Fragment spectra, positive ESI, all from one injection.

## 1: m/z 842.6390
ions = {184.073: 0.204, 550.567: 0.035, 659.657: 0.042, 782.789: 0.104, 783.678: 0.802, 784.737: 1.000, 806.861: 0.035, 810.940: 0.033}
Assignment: No confident match or formula. RT = 19.6 min

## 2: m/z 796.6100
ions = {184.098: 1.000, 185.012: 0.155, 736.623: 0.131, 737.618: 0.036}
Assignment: Not annotated. RT = 20.0 min

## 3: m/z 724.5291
ions = {93.070: (0.076, "C7H9+"), 95.086: (0.087, "C7H11+"), 105.070: (0.082, "C8H9+"), 107.086: (0.072, "C8H11+"), 119.086: (0.148, "C9H11+"), 121.102: (0.085, "C9H13+"), 129.055: (0.114, "C6H9O3+"), 131.086: (0.072, "C10H11+"), 133.102: (0.112, "C10H13+"), 203.180: (0.190, "C15H23+"), 266.285: (0.222, "C18H36N+"), 269.227: (0.088, "C20H29+"), 361.275: (1.000, "C23H37O3+"), 364.263: (0.376, "C18H39NO4P+")}
Assignment: The ion is C41H75NO7P+. Likely class: Glycerophospholipids. RT = 20.1 min

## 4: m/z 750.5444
ions = {91.054: (0.114, "C7H7+"), 93.070: (0.098, "C7H9+"), 95.086: (0.126, "C7H11+"), 119.086: (0.150, "C9H11+"), 121.102: (0.109, "C9H13+"), 131.086: (0.098, "C10H11+"), 133.102: (0.119, "C10H13+"), 203.180: (0.150, "C15H23+"), 266.285: (0.113, "C18H36N+"), 292.301: (0.167, "C20H38N+"), 361.275: (0.762, "C23H37O3+"), 364.262: (0.185, "C18H39NO4P+"), 387.291: (1.000, "C25H39O3+"), 390.278: (0.317, "C20H41NO4P+")}
Assignment: The ion is C43H77NO7P+. Likely class: Glycerophospholipids. RT = 20.2 min

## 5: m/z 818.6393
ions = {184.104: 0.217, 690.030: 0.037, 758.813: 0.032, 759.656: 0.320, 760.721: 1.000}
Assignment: No annotation. RT = 20.3 min

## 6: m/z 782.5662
ions = {146.982: (1.000, "C2H5NaO4P+"), 184.074: 0.206, 467.255: (0.064, "C23H41NaO6P+"), 504.345: 0.037, 577.521: 0.423, 599.503: 0.548, 723.493: (0.131, "C39H73NaO8P+ (loss of C3H9N)"), 782.569: (0.033, "C42H82NNaO8P+ precursor")}
Assignment: Lipid PC 34:1 (C42H82NO8P, [M+Na]+); chains and positions are not fixed. RT = 20.3 min

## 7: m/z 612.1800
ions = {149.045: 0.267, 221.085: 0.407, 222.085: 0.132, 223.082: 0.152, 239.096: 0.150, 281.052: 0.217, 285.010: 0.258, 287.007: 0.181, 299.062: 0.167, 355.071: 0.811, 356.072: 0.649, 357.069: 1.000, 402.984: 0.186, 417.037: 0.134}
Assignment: Unassigned. RT = 20.4 min

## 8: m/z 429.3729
ions = {95.086: 0.031, 149.097: (0.076, "C10H13O+"), 163.112: (0.172, "C11H15O+"), 165.092: (1.000, "C10H13O2+"), 175.112: (0.054, "C12H15O+"), 177.092: (0.115, "C11H13O2+"), 191.107: (0.129, "C12H15O2+"), 201.128: 0.038, 205.123: (0.143, "C13H17O2+"), 219.139: (0.108, "C14H19O2+"), 233.154: (0.058, "C15H21O2+"), 247.170: 0.035, 401.343: 0.031, 429.374: (0.195, "C29H49O2+ precursor")}
Assignment: The ion is C29H49O2+. Likely class: Prenol lipids. RT = 20.8 min

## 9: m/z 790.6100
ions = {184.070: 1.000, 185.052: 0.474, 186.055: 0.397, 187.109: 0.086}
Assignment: No confident match or formula. RT = 20.9 min

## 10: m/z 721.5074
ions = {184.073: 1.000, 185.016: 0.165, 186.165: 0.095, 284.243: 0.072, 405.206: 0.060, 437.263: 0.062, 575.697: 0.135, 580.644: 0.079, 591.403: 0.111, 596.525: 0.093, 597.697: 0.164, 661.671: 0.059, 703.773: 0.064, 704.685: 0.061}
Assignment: No annotation. RT = 21.1 min

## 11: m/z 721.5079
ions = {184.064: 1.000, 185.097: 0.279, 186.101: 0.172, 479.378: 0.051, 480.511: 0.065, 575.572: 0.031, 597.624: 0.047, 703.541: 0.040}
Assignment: Unassigned. RT = 21.2 min

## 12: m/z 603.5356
ions = {93.070: (0.117, "C7H9+"), 95.086: (0.635, "C7H11+"), 97.101: (0.197, "C7H13+"), 107.086: (0.108, "C8H11+"), 109.101: (0.442, "C8H13+"), 111.117: (0.101, "C8H15+"), 121.101: (0.129, "C9H13+"), 123.117: (0.281, "C9H15+"), 133.102: (0.104, "C10H13+"), 135.117: (0.106, "C10H15+"), 137.133: (0.158, "C10H17+"), 263.238: (0.175, "C18H31O+"), 267.269: (0.095, "C18H35O+"), 603.536: (1.000, "C39H71O4+ precursor")}
Assignment: C39H71O4+; most likely C39H72O5 as [M+H-H2O]+. No structure assigned. Likely class: Glycerolipids. RT = 21.2 min

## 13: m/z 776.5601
ions = {91.054: (0.089, "C7H7+"), 93.070: (0.088, "C7H9+"), 95.086: (0.063, "C7H11+"), 105.070: (0.071, "C8H9+"), 107.086: (0.062, "C8H11+"), 117.070: (0.052, "C9H9+"), 119.086: (0.081, "C9H11+"), 131.086: (0.086, "C10H11+"), 133.102: (0.066, "C10H13+"), 145.102: (0.054, "C11H13+"), 184.074: (0.138, "C5H15NO4P+"), 294.316: (0.195, "C20H40N+"), 385.275: (1.000, "C25H37O3+"), 392.294: (0.262, "C20H43NO4P+")}
Assignment: The ion is C45H79NO7P+. Likely class: Glycerophospholipids. RT = 21.4 min

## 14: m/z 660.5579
ions = {95.086: (0.099, "C7H11+"), 109.100: 0.066, 119.086: (0.079, "C9H11+"), 121.102: (0.090, "C9H13+"), 135.118: (0.075, "C10H15+"), 203.179: (0.139, "C15H23+"), 264.269: (0.066, "C18H34N+"), 269.228: 0.085, 287.238: (0.087, "C20H31O+"), 308.296: (0.197, "C20H38NO+"), 336.329: 0.123, 339.290: (1.000, "C21H39O3+"), 353.353: 0.082, 361.275: (0.117, "C23H37O3+")}
Assignment: C41H74NO5+; most likely C41H70O5 as [M+NH4]+. No structure assigned. Likely class: Glycerolipids. RT = 22.3 min

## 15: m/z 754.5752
ions = {93.070: 0.034, 95.086: (0.072, "C7H11+"), 109.101: 0.037, 121.102: 0.035, 294.316: (0.116, "C20H40N+"), 363.291: (1.000, "C23H39O3+"), 392.294: 0.186}
Assignment: The ion is C43H81NO7P+. Likely class: Glycerophospholipids. RT = 22.4 min

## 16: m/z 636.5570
ions = {95.086: (0.108, "C7H11+"), 109.102: (0.075, "C8H13+"), 121.101: (0.041, "C9H13+"), 123.117: (0.051, "C9H15+"), 135.117: (0.066, "C10H15+"), 149.133: (0.046, "C11H17+"), 245.226: 0.032, 263.239: 0.060, 265.254: (0.062, "C18H33O+"), 283.264: (0.215, "C18H35O2+"), 309.280: (0.162, "C20H37O2+"), 337.275: (0.933, "C21H37O3+"), 339.290: (1.000, "C21H39O3+"), 601.520: (0.411, "C39H69O4+ (loss of H2O + NH3)")}
Assignment: Fragments are those of a diacylglycerol. Mass fits DG 18:1_18:2, C39H70O5, as [M+NH4]+. RT = 22.4 min

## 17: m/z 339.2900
ions = {93.070: (0.058, "C7H9+"), 95.086: (0.181, "C7H11+"), 97.101: (0.139, "C7H13+"), 107.086: (0.060, "C8H11+"), 109.101: (0.131, "C8H13+"), 111.117: (0.063, "C8H15+"), 121.102: (0.155, "C9H13+"), 123.117: (0.050, "C9H15+"), 135.117: (0.152, "C10H15+"), 149.133: (0.080, "C11H17+"), 163.149: (0.040, "C12H19+"), 247.243: (0.054, "C18H31+ (loss of C3H8O3)"), 265.254: (0.061, "C18H33O+ (loss of C3H6O2)"), 339.290: (1.000, "C21H39O3+ precursor")}
Assignment: C21H39O3+; most likely C21H40O4 as [M+H-H2O]+. No structure assigned. Likely class: Glycerolipids. RT = 22.5 min

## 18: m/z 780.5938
ions = {91.054: (0.054, "C7H7+"), 93.070: (0.052, "C7H9+"), 95.086: (0.065, "C7H11+"), 107.086: (0.051, "C8H11+"), 119.086: (0.066, "C9H11+"), 121.101: (0.066, "C9H13+"), 203.180: (0.063, "C15H23+"), 294.316: (0.113, "C20H40N+"), 322.348: (0.059, "C22H44N+"), 361.275: (0.281, "C23H37O3+"), 389.307: (1.000, "C25H41O3+"), 392.294: (0.190, "C20H43NO4P+"), 420.325: 0.114, 749.537: 0.049}
Assignment: The ion is C45H83NO7P+. Likely class: Glycerophospholipids. RT = 22.8 min

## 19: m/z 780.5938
ions = {361.240: 0.146, 389.308: (0.352, "C28H39N+•"), 392.291: (1.000, "C24H40O4+•"), 420.352: 0.730, 639.614: 0.044, 655.622: 0.037, 721.559: 0.077, 762.606: 0.277}
Assignment: The ion is C45H83NO7P+. Likely class: Glycerophospholipids. RT = 22.9 min

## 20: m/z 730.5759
ions = {95.086: 0.033, 121.102: 0.031, 135.117: 0.033, 265.254: 0.033, 294.316: (0.102, "C20H40N+"), 339.290: (1.000, "C21H39O3+"), 392.294: 0.162}
Assignment: The ion is C41H81NO7P+. Likely class: Glycerophospholipids. RT = 23.0 min

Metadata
Mass spectrometer: LTQ Velos ETD
Run type: pooled QC
Method: LC-MS/MS lipidomics positive mode
Project: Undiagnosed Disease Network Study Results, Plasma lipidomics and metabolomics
